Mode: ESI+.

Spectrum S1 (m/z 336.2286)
Abundant [above 30% of base peak] | 206.1177 [C12H16NO2+]
Less abundant [5-30%] | 107.0485 [C7H7O+], 149.0588 [C9H9O2+], 207.1200, 336.2280 [C18H30N3O3+ precursor]
Low abundance [below 5%] | 100.0738, 108.0509, 114.0940, 131.0006, 149.0121, 171.1517, 188.1778, 318.2206, 319.1990
Annotation?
Ion C18H30N3O3+, likely [M+H]+ of C18H29N3O3; structure open. (p = 0.99). Observed at 97 s.
Possible structures for C18H29N3O3 [M+H]+ (probability): 22% CC(=O)NCCCCNCCCNC(=O)CCc1ccc(O)cc1 (in silico); 78% none of these

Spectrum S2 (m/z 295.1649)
Abundant [above 30% of base peak] | 136.0754 [C8H10NO+]
Less abundant [5-30%] | 84.0810 [C5H10N+], 91.0548 [C7H7+], 119.0488 [C8H7O+], 129.1019 [C6H13N2O+], 137.0788, 149.0101
Annotation?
[M+H]+ of C15H22N2O4: H-Tyr-Leu-OH, CC(C)CC(NC(=O)C(N)Cc1ccc(O)cc1)C(=O)O, or an isomer much like it. Likely class: Carboxylic acids and derivatives. (p = 0.94). Observed at 135 s.
Possible structures for C15H22N2O4 [M+H]+ (probability): 40% H-Tyr-Leu-OH, CC(C)CC(NC(=O)C(N)Cc1ccc(O)cc1)C(=O)O; 9% H-Tyr-Ile-OH, CCC(C)C(NC(=O)C(N)Cc1ccc(O)cc1)C(=O)O; 51% none of these

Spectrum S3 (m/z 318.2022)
Abundant [above 30% of base peak] | 159.1125 [C7H15N2O2+]
Less abundant [5-30%] | 72.0807 [C4H10N+], 102.0909 [C5H12NO+], 114.0904 [C6H12NO+], 129.1013 [C6H13N2O+], 136.0768, 160.1163
Low abundance [below 5%] | 84.0799, 87.0541 [C3H7N2O+], 110.0716, 120.0807, 123.1147, 154.1243, 187.1069 [C8H15N2O3+]
What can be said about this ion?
Ion C14H28N3O5+, likely [M+H]+ of C14H27N3O5; structure open. (p = 0.95). Observed at 148 s.
Possible structures for C14H27N3O5 [M+H]+ (probability): 14% Ser-Val-Leu, CC(C)CC(NC(=O)C(NC(=O)C(N)CO)C(C)C)C(=O)O; 12% Ser-Val-Ile, CCC(C)C(NC(=O)C(NC(=O)C(N)CO)C(C)C)C(=O)O; 74% none of these

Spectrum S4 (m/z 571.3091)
Abundant [above 30% of base peak] | 215.1387 [C10H19N2O3+], 230.1133 [C9H16N3O4+]
Less abundant [5-30%] | 133.0606 [C4H9N2O3+], 197.1299, 213.0871, 216.1428, 231.1160, 243.1338, 329.1819 [C14H25N4O5+]
Low abundance [below 5%] | 70.0652, 86.0955, 225.1252, 244.1357, 342.2031
What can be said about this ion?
Ion C25H43N6O9+, likely [M+H]+ of C25H42N6O9; structure open. Likely class: Polypeptides. (p = 0.99). Observed at 154 s.
Possible structures for C25H42N6O9 [M+H]+ (probability): 49% CCC(C)C(NC(=O)C(N)CCC(=O)O)C(=O)NC(C(=O)N1CCCC1C(=O)NC(CC(N)=O)C(=O)O)C(C)C; 51% none of these

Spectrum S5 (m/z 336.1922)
Abundant [above 30% of base peak] | 120.0801 [C8H10N+], 143.1173 [C7H15N2O+], 166.0864 [C9H12NO2+]
Less abundant [5-30%] | 72.0808 [C4H10N+], 86.0955 [C5H12N+], 110.0708 [C5H8N3+], 129.1017 [C6H13N2O+], 131.0002, 132.0799 [C9H10N+], 159.0909 [C10H11N2+], 170.0589 [C11H8NO+], 171.1145, 180.1031, 237.1216
Annotation?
Ion C17H26N3O4+, likely [M+H]+ of C17H25N3O4; structure open. (p = 0.91). Observed at 173 s.
Possible structures for C17H25N3O4 [M+H]+ (probability): 19% Gly-Leu-Phe, CC(C)CC(NC(=O)CN)C(=O)NC(Cc1ccccc1)C(=O)O; 5% Leu-Gly-Phe, CC(C)CC(N)C(=O)NCC(=O)NC(Cc1ccccc1)C(=O)O; 4% Val-Ala-Phe, CC(NC(=O)C(N)C(C)C)C(=O)NC(Cc1ccccc1)C(=O)O; 72% none of these

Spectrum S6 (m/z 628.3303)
Abundant [above 30% of base peak] | 228.1341 [C10H18N3O3+], 302.1347
Less abundant [5-30%] | 155.0812 [C7H11N2O2+], 183.1127 [C9H15N2O2+], 200.1396 [C9H18N3O2+], 205.0813 [C7H13N2O5+], 211.1074 [C10H15N2O3+], 229.1375, 303.1376, 327.2038, 401.2030 [C17H29N4O7+]
Low abundance [below 5%] | 70.0651 [C4H8N+], 86.0964 [C5H12N+], 284.1241
Which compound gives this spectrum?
Ion C27H46N7O10+, likely [M+H]+ of C27H45N7O10; structure open. (p = 0.96). Observed at 174 s.

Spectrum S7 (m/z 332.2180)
Abundant [above 30% of base peak] | 159.1123 [C7H15N2O2+]
Less abundant [5-30%] | 72.0809 [C4H10N+], 86.0962 [C5H12N+], 114.0907 [C6H12NO+], 136.0744, 146.1169 [C7H16NO2+], 187.1076 [C8H15N2O3+], 253.1639
Low abundance [below 5%] | 87.0540, 129.1014 [C6H13N2O+], 160.1145, 165.0540, 254.1704, 270.1920
Best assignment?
Ion C15H30N3O5+, likely [M+H]+ of C15H29N3O5; structure open. (p = 0.95). Observed at 192 s.

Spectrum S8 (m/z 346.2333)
Abundant [above 30% of base peak] | 86.0962 [C5H12N+], 146.1176 [C7H16NO2+], 173.1285 [C8H17N2O2+], 233.1482 [C10H21N2O4+]
Less abundant [5-30%] | 120.0816, 128.1074 [C7H14NO+], 129.1034, 174.1319, 201.1239 [C9H17N2O3+], 253.1664
Low abundance [below 5%] | 87.0997, 110.0703 [C5H8N3+], 147.1229
What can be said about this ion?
Ion C16H32N3O5+, likely [M+H]+ of C16H31N3O5; structure open. (p = 0.97). Observed at 212 s.

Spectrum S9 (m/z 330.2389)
Abundant [above 30% of base peak] | 86.0967 [C5H12N+], 146.1169 [C7H16NO2+]
Less abundant [5-30%] | 87.0997, 147.1183, 157.1334 [C8H17N2O+], 185.1278 [C9H17N2O2+], 217.1537 [C10H21N2O3+]
Low abundance [below 5%] | 84.0820, 149.0184, 158.1353, 218.1587
What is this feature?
Ion C16H32N3O4+, likely [M+H]+ of C16H31N3O4; structure open. Likely class: Polypeptides. (p = 0.97). Observed at 220 s.

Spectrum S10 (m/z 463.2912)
Abundant [above 30% of base peak] | 120.0806 [C8H10N+], 191.1188
Less abundant [5-30%] | 84.0810 [C5H10N+], 86.0964 [C5H12N+], 110.0699, 121.0860, 129.1022 [C6H13N2O+], 188.0727, 192.1212, 219.1127 [C12H15N2O2+], 220.1182, 233.1642 [C14H21N2O+], 245.1880 [C15H23N3+•]
Low abundance [below 5%] | 253.1652 [C12H21N4O2+]
Best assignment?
Ion C24H39N4O5+, likely [M+H]+ of C24H38N4O5; structure open. (p = 0.96). Observed at 236 s.
Possible structures for C24H38N4O5 [M+H]+ (probability): 14% CC(C)CC(NC(=O)C(CC(C)C)NC(=O)C(Cc1ccccc1)NC(=O)C(C)N)C(=O)O (in silico); 4% CCC(C)C(NC(=O)C(CC(C)C)NC(=O)C(Cc1ccccc1)NC(=O)C(C)N)C(=O)O (in silico); 82% none of these

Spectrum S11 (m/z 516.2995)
Abundant [above 30% of base peak] | 126.0215 [C2H8NO3S+], 337.2536, 355.2642, 462.2674 [C26H40NO4S+ loss of 3 H2O]
Less abundant [5-30%] | 120.0812 [C8H10N+], 147.1171 [C11H15+], 159.1172 [C12H15+], 161.1333, 199.1486 [C15H19+], 208.0656, 319.2434 [C21H35S+], 338.2566, 463.2694, 480.2774 [C26H42NO5S+ loss of 2 H2O]
What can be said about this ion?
Ion C26H46NO7S+, likely [M+H]+ of C26H45NO7S; structure open. Likely class: Steroids and steroid derivatives. (p = 0.97). Observed at 239 s.
Possible structures for C26H45NO7S [M+H]+ (probability): 30% taurohyocholic acid, CC(CCC(=O)NCCS(=O)(=O)O)C1CCC2C3C(O)C(O)C4CC(O)CCC4(C)C3CCC12C; 5% CC(CCC(=O)NCCS(=O)(=O)O)C1CCC2C3(O)CCC4CC(O)CCC4(C)C3CC(O)C12C; 3% CC(CCC(=O)NCCS(=O)(=O)O)C1CCC2C3CC(O)C4CC(O)CCC4(C)C3CC(O)C12C; 62% none of these

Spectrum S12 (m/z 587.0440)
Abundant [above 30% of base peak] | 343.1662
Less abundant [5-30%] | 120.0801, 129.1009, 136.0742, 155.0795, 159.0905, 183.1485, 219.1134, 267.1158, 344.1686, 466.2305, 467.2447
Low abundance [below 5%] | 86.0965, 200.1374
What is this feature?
No confident match or formula. Observed at 250 s.

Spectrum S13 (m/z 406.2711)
Abundant [above 30% of base peak] | 120.0798 [C8H10N+], 233.1644 [C14H21N2O+]
Less abundant [5-30%] | 86.0960 [C5H12N+], 112.0852, 146.1166 [C7H16NO2+], 234.1686, 270.1900, 293.1827
Low abundance [below 5%] | 103.0533 [C8H7+], 129.1005
Which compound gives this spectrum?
Ion C22H36N3O4+, likely [M+H]+ of C22H35N3O4; structure open. (p = 0.96). Observed at 261 s.

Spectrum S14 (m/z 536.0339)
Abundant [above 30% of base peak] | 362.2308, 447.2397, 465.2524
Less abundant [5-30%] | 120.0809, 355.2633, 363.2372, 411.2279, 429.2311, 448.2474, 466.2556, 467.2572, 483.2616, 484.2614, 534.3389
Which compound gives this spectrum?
Not annotated. Observed at 286 s.

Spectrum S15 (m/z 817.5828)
Abundant [above 30% of base peak] | 355.2634 [C24H35O2+], 373.2741 [C24H37O3+]
Less abundant [5-30%] | 337.2524 [C24H33O+], 356.2666, 374.2771
Low abundance [below 5%] | 159.1164 [C12H15+], 161.1319, 313.2166, 319.2426, 338.2561, 343.2643, 357.2698, 375.2797, 391.2848
Annotation?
The ion is C48H81O10+. (p = 1.00). Observed at 288 s.
Possible structures for C24H40O5 [2M+H]+ (probability): 30% cholic acid, CC(CCC(=O)O)C1CCC2C3C(O)CC4CC(O)CCC4(C)C3CC(O)C12C; 70% none of these

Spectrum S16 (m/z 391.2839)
Abundant [above 30% of base peak] | 147.1161 [C11H15+], 159.1159 [C12H15+], 173.1327 [C13H17+], 337.2523 [C24H33O+ loss of 3 H2O], 355.2633 [C24H35O2+ loss of 2 H2O]
Less abundant [5-30%] | 119.0854 [C9H11+], 121.1020, 133.1001 [C10H13+], 135.1164 [C10H15+], 145.1012 [C11H13+], 161.1328 [C12H17+], 199.1473 [C15H19+], 213.1656, 356.2713 [C24H36O2+•]
What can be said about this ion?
Ion C24H39O4+, likely [M+H]+ of C24H38O4; structure open. (p = 0.81). Observed at 289 s.
Possible structures (probability): 16% CC(CCC(=O)O)C1CCC2C3CC(=O)C4CC(O)CCC4(C)C3CCC12C as [M+H]+; 6% 3beta,7beta-Dihydroxychol-5-en-24-oic Acid, CC(CCC(=O)O)C1CCC2C3C(O)C=C4CC(O)CCC4(C)C3CCC12C as [M+H]+; 4% Muricholic acid, CC(CCC(=O)O)C1CCC2C3C(O)C(O)C4CC(O)CCC4(C)C3CCC12C as [M+H-H2O]+; 4% 12alpha-hydroxy-3-oxo-5beta-cholan-24-oate, CC(CCC(=O)O)C1CCC2C3CCC4CC(=O)CCC4(C)C3CC(O)C12C as [M+H]+; 70% none of these

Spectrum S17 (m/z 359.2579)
Abundant [above 30% of base peak] | 341.2475 [C23H33O2+ loss of H2O]
Less abundant [5-30%] | 119.0855 [C9H11+], 159.1157 [C12H15+], 171.1161 [C13H15+], 185.1324 [C14H17+], 199.1480 [C15H19+], 213.1637 [C16H21+], 231.1380 [C15H19O2+], 239.1791 [C18H23+], 254.2029 [C19H26+•], 259.1670, 281.2264 [C21H29+ loss of C2H6O3], 323.2368 [C23H31O+ loss of 2 H2O], 342.2509
Identity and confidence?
C23H38O5, [M+H-2H2O]+, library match (level 2). SMILES CC(CC(=O)O)C1CCC2C3C(O)CC4CC(O)CCC4(C)C3CC(O)C12C. Observed at 290 s.

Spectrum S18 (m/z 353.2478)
Abundant [above 30% of base peak] | 143.0845 [C11H11+], 145.1009 [C11H13+], 157.1006 [C12H13+], 183.1168 [C14H15+], 185.1317 [C14H17+], 209.1319 [C16H17+], 225.1637 [C17H21+], 235.1486, 245.1529 [C16H21O2+], 253.1594, 271.1700, 285.1846 [C19H25O2+ loss of C5H8], 297.1844 [C20H25O2+ loss of C4H8], 353.2459 [C24H33O2+ precursor]
What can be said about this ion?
The ion is C24H33O2+. Possibly formed in the source. (p = 1.00). Observed at 294 s.

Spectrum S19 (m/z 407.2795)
Abundant [above 30% of base peak] | 213.1643 [C16H21+], 243.1384, 307.2418 [C23H31+], 335.2365 [C24H31O+ loss of H8O4], 353.2473 [C24H33O2+ loss of 3 H2O], 371.2573 [C24H35O3+ loss of 2 H2O]
Less abundant [5-30%] | 145.1008 [C11H13+], 147.1173 [C11H15+], 159.1170 [C12H15+], 197.1320 [C15H17+], 199.1470 [C15H19+], 285.1838, 308.2454, 354.2509
Which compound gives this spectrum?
Neutral formula C24H38O5 ([M+H]+); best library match 3-alpha-7-beta-12-keto, SMILES CC(CCC(=O)O)C1CCC2C3C(O)CC4CC(O)CCC4(C)C3CC(=O)C12C. Observed at 295 s.

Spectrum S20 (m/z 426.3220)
Abundant [above 30% of base peak] | 355.2630 [C24H35O2+ loss of H9NO3]
Less abundant [5-30%] | 159.1168 [C12H15+], 213.1637 [C16H21+], 245.1527, 356.2666, 373.2735 [C24H37O3+ loss of 2 H2O + NH3], 411.2219
Low abundance [below 5%] | 145.0990, 147.1160 [C11H15+], 199.1495, 227.1783 [C17H23+], 254.2024, 337.2520 [C24H33O+ loss of H11NO4], 393.2108
What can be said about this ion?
[M+NH4]+ of C24H40O5: cholic acid, CC(CCC(=O)O)C1CCC2C3C(O)CC4CC(O)CCC4(C)C3CC(O)C12C, or an isomer much like it. (p = 0.98). Observed at 312 s.
Possible structures for C24H40O5 [M+NH4]+ (probability): 45% cholic acid, CC(CCC(=O)O)C1CCC2C3C(O)CC4CC(O)CCC4(C)C3CC(O)C12C; 10% Muricholic acid, CC(CCC(=O)O)C1CCC2C3C(O)C(O)C4CC(O)CCC4(C)C3CCC12C; 7% CC(CCC(=O)O)C1C(O)CC2C3C(O)CC4CCCCC4(C)C3CC(O)C21C; 5% CC(CCC(=O)O)C1CC(O)C2C3CCC4CC(O)CCC4(C)C3C(O)CC12C; 4% 1,3,12-Trihydroxycholan-24-oic acid, CC(CCC(=O)O)C1CCC2C3CCC4CC(O)CC(O)C4(C)C3CC(O)C12C; 29% none of these

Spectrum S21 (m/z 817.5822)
Abundant [above 30% of base peak] | 355.2633 [C24H35O2+], 373.2739 [C24H37O3+]
Less abundant [5-30%] | 356.2667, 374.2769
Low abundance [below 5%] | 213.1634, 245.1531, 319.2419, 337.2524 [C24H33O+], 338.2560, 357.2694, 375.2805, 391.2844
Which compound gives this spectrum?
The ion is C48H81O10+. (p = 1.00). Observed at 313 s.
Possible structures for C24H40O5 [2M+H]+ (probability): 30% cholic acid, CC(CCC(=O)O)C1CCC2C3C(O)CC4CC(O)CCC4(C)C3CC(O)C12C; 70% none of these

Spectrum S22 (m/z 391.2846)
Abundant [above 30% of base peak] | 145.1001 [C11H13+], 199.1491, 309.2578 [C23H33+ loss of CH6O4], 355.2630 [C24H35O2+ loss of 2 H2O]
Less abundant [5-30%] | 147.1163 [C11H15+], 149.1313 [C11H17+], 159.1168 [C12H15+], 201.1642 [C15H21+], 213.1643 [C16H21+], 215.1790 [C16H23+], 227.1786 [C17H23+], 310.2612, 319.2395, 337.2531 [C24H33O+ loss of 3 H2O]
Identity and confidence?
Putatively 12-Ketolithocholic acid (C24H38O4, [M+H]+): CC(CCC(=O)O)C1CCC2C3CCC4CC(O)CCC4(C)C3CC(=O)C12C. Observed at 341 s.

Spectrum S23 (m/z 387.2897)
Abundant [above 30% of base peak] | 199.1483 [C15H19+], 369.2780 [C25H37O2+ loss of H2O]
Less abundant [5-30%] | 119.0852 [C9H11+], 145.1003 [C11H13+], 147.1154, 159.1165 [C12H15+], 185.1320 [C14H17+], 213.1633 [C16H21+], 227.1435 [C16H19O+], 227.1785 [C17H23+], 239.1795 [C18H23+], 254.2045, 337.2525 [C24H33O+ loss of CH6O2], 370.2820
Which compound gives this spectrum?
C25H42O5, seen as [M+H-2H2O]+; assigned to Cholic Acid, Methyl Ester, COC(=O)CCC(C)C1CCC2C3C(O)CC4CC(O)CCC4(C)C3CC(O)C12C. (p = 0.93). Observed at 357 s.
Possible structures for C25H42O5 [M+H-2H2O]+ (probability): 93% Cholic Acid, Methyl Ester, COC(=O)CCC(C)C1CCC2C3C(O)CC4CC(O)CCC4(C)C3CC(O)C12C; 7% none of these

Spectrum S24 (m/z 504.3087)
Abundant [above 30% of base peak] | 363.2905, 364.2945
Less abundant [5-30%] | 95.0857 [C7H11+], 109.1002 [C8H13+], 119.0867, 135.1178, 173.0175, 332.2935 [C22H38NO+], 365.2947, 501.3043, 501.3564, 502.3095
Low abundance [below 5%] | 147.1131, 333.2934
Best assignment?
[M+H]+ of LPE 20:3, C25H46NO7P (rule-based lipid annotation). The chain is known only by its carbons and double bonds. Observed at 384 s.

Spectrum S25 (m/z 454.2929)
Abundant [above 30% of base peak] | 313.2741 [C19H37O3+]
Less abundant [5-30%] | 155.0082, 282.2798, 314.2761
Low abundance [below 5%] | 95.0855, 98.9820, 109.1022, 123.1149, 173.0220, 216.0642, 239.2376, 257.2504, 283.2834, 315.2772
What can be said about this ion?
Lipid: LPE 16:0 (C21H44NO7P, [M+H]+). Observed at 387 s.

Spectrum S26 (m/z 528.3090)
Abundant [above 30% of base peak] | 387.2886 [C25H39O3+], 388.2925
Less abundant [5-30%] | 79.0540 [C6H7+], 93.0706 [C7H9+], 95.0848 [C7H11+], 105.0728, 119.0853 [C9H11+], 133.0976, 145.0966, 320.1097, 389.2948, 475.2138, 525.2795
Annotation?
Fragments are those of a lysophosphatidylethanolamine. Mass fits LPE 22:5, C27H46NO7P, as [M+H]+. The chain is known only by its carbons and double bonds. Observed at 390 s.

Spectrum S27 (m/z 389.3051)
Abundant [above 30% of base peak] | 121.1006 [C9H13+], 133.1006 [C10H13+], 135.1156 [C10H15+], 147.1159 [C11H15+], 149.1315 [C11H17+], 161.1320 [C12H17+], 175.1479 [C13H19+], 215.1800, 371.2946 [C25H39O2+ loss of H2O]
Less abundant [5-30%] | 107.0849 [C8H11+], 119.0848 [C9H11+], 163.1484 [C12H19+], 201.1640 [C15H21+], 261.1866
Which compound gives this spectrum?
The ion is C25H41O3+. (p = 1.00). Observed at 418 s.
Possible structures for C25H42O4 [M+H-H2O]+ (probability): 23% Methyl Deoxycholate, COC(=O)CCC(C)C1CCC2C3CCC4CC(O)CCC4(C)C3CC(O)C12C; 3% COC1CCC2(C)C(CCC3C2CC(O)C2(C)C(C(C)CCC(=O)O)CCC32)C1; 74% none of these

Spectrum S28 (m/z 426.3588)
Abundant [above 30% of base peak] | 85.0290 [C4H5O2+], 426.3571 [C25H48NO4+ precursor]
Less abundant [5-30%] | 86.0326, 121.1006 [C9H13+], 144.1008 [C7H14NO2+], 149.0137, 149.0957 [C10H13O+], 265.2526 [C18H33O+], 303.1770, 321.2070, 339.2232, 357.2323, 358.2404, 367.2820 [C22H39O4+ loss of C3H9N]
Best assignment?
[M+H]+ of CAR 18:1, C25H47NO4 (rule-based lipid annotation). Observed at 433 s.

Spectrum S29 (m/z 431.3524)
Abundant [above 30% of base peak] | 151.0746 [C9H11O2+]
Less abundant [5-30%] | 152.0792, 311.2935 [C20H39O2+]
Low abundance [below 5%] | 95.0853, 123.0834, 153.0811, 175.1118, 312.2971, 313.2988
What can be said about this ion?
The ion is C28H47O3+. (p = 0.92). Observed at 467 s.
Possible structures for C28H46O3 [M+H]+ (probability): 7% Cc1c(O)cc2c(c1C)OC(C)(CCCC(C)CCCC(C)CCCC(C)C)CC2=O; 5% CC(=CCC1=C(O)C(C)=C(C)C(=O)C1=O)CCCC(C)CCCC(C)CCCC(C)C; 3% Cc1c(O)cc2c(c1C)OC(C)(CCCC(C)CCCC(C)CCC1OC1(C)C)CC2 (in silico); 3% Cc1c(O)cc2c(c1C)OC(C)(CCCC(C)CCCC(C)CCCC(C)C=O)CC2 (in silico); 82% none of these

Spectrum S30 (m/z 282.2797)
Abundant [above 30% of base peak] | 83.0856 [C6H11+], 93.0697 [C7H9+], 95.0849 [C7H11+], 97.0648 [C6H9O+], 97.1009 [C7H13+], 100.0751 [C5H10NO+], 107.0852 [C8H11+], 111.0803 [C7H11O+], 114.0908 [C6H12NO+], 121.1007 [C9H13+], 135.1165 [C10H15+], 149.1320 [C11H17+], 240.2679 [C16H34N+ loss of C2H2O], 282.2796 [C18H36NO+ precursor]
Which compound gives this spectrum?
The ion is C18H36NO+. Likely class: Fatty Acyls. Possibly formed in the source. (p = 1.00). Observed at 478 s.

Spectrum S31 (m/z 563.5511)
Abundant [above 30% of base peak] | 282.2795 [C18H36NO+]
Less abundant [5-30%] | 97.1015 [C7H13+], 111.1166 [C8H15+], 114.0905 [C6H12NO+], 128.1070 [C7H14NO+], 135.1166 [C10H15+], 142.1221 [C8H16NO+], 149.1328 [C11H17+], 247.2421 [C18H31+], 248.2458, 265.2530 [C18H33O+], 266.2560, 283.2827
Low abundance [below 5%] | 156.1388 [C9H18NO+]
What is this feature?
The ion is C36H71N2O2+. Likely class: Fatty Acyls. (p = 1.00). Observed at 479 s.

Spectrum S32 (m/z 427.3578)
Abundant [above 30% of base peak] | 165.0903 [C10H13O2+]
Less abundant [5-30%] | 137.0949 [C9H13O+], 149.0947, 163.1121 [C11H15O+], 166.0928, 177.0912 [C11H13O2+], 191.1073, 203.1069 [C13H15O2+], 205.1210 [C13H17O2+]
Low abundance [below 5%] | 69.0685, 83.0853 [C6H11+], 135.0821, 189.0905 [C12H13O2+], 219.1374
Annotation?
The ion is C29H47O2+. (p = 0.94). Observed at 498 s.
Possible structures for C29H46O2 [M+H]+ (probability): 48% CC(C)=CCCC(C)=CCCC(C)CCCC1(C)CCc2c(C)c(O)c(C)c(C)c2O1; 52% none of these

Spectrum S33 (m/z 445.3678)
Abundant [above 30% of base peak] | 165.0905 [C10H13O2+]
Less abundant [5-30%] | 149.0953 [C10H13O+], 163.1111 [C11H15O+], 164.0833 [C10H12O2+•], 166.0941, 177.0896, 191.1055 [C12H15O2+], 203.1057 [C13H15O2+], 205.1227 [C13H17O2+], 231.1381 [C15H19O2+], 427.3564 [C29H47O2+ loss of H2O], 428.3642 [C29H48O2+•], 429.3687
Low abundance [below 5%] | 219.1378 [C14H19O2+]
Which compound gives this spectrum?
The ion is C29H49O3+. (p = 1.00). Observed at 538 s.

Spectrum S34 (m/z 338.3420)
Abundant [above 30% of base peak] | 83.0854 [C6H11+], 95.0855 [C7H11+], 97.1009 [C7H13+], 100.0755 [C5H10NO+], 107.0850 [C8H11+], 109.1003 [C8H13+], 114.0913 [C6H12NO+], 121.1008 [C9H13+], 128.1065 [C7H14NO+], 135.1164 [C10H15+], 149.1318 [C11H17+], 303.3040 [C22H39+ loss of H2O + NH3], 321.3154 [C22H41O+ loss of NH3], 338.3422 [C22H44NO+ precursor]
Identity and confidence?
Lipid FA 22:1 amide (C22H43NO, [M+H]+), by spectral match. Observed at 552 s.

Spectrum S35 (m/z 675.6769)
Abundant [above 30% of base peak] | 338.3421 [C22H44NO+]
Less abundant [5-30%] | 303.3047 [C22H39+], 321.3153 [C22H41O+], 322.3185, 339.3450
Low abundance [below 5%] | 97.1010, 111.1164, 114.0908, 128.1067, 135.1163 [C10H15+], 142.1220, 149.1319 [C11H17+], 156.1387, 304.3083
What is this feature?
The ion is C44H87N2O2+. (p = 0.99). Observed at 553 s.

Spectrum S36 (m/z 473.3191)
Abundant [above 30% of base peak] | 305.1287 [C17H22O3P+], 361.1925 [C21H30O3P+]
Less abundant [5-30%] | 249.0678 [C13H14O3P+], 250.0708, 306.1335, 362.1955, 417.2533 [C25H38O3P+ loss of C4H8], 418.2583, 473.3199 [C29H46O3P+ precursor]
Low abundance [below 5%] | 173.0316, 307.1366, 363.1987, 471.3692
What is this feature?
Ion C29H46O3P+, likely [M+H]+ of C29H45O3P; structure open. (p = 0.94). Observed at 558 s.
Possible structures for C29H45O3P [M+H]+ (probability): 25% CC(C)(C)c1ccc(OP(C)(=O)Oc2ccc(C(C)(C)C)cc2C(C)(C)C)c(C(C)(C)C)c1; 14% bis(2,4-ditert-butylphenyl) methyl phosphite, COP(Oc1ccc(C(C)(C)C)cc1C(C)(C)C)Oc1ccc(C(C)(C)C)cc1C(C)(C)C; 11% Cc1cc(C(C)(C)C)c(OP(O)Oc2ccc(C(C)(C)C)cc2C(C)(C)C)c(C(C)(C)C)c1; 50% none of these

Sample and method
Species: Mus musculus
Acquired on: impact
Preparation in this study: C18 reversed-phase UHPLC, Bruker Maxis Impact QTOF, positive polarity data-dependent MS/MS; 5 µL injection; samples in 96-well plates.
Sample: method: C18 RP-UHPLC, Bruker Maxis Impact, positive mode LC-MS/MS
Keywords: GNPS, Metabolomics, mus musculus
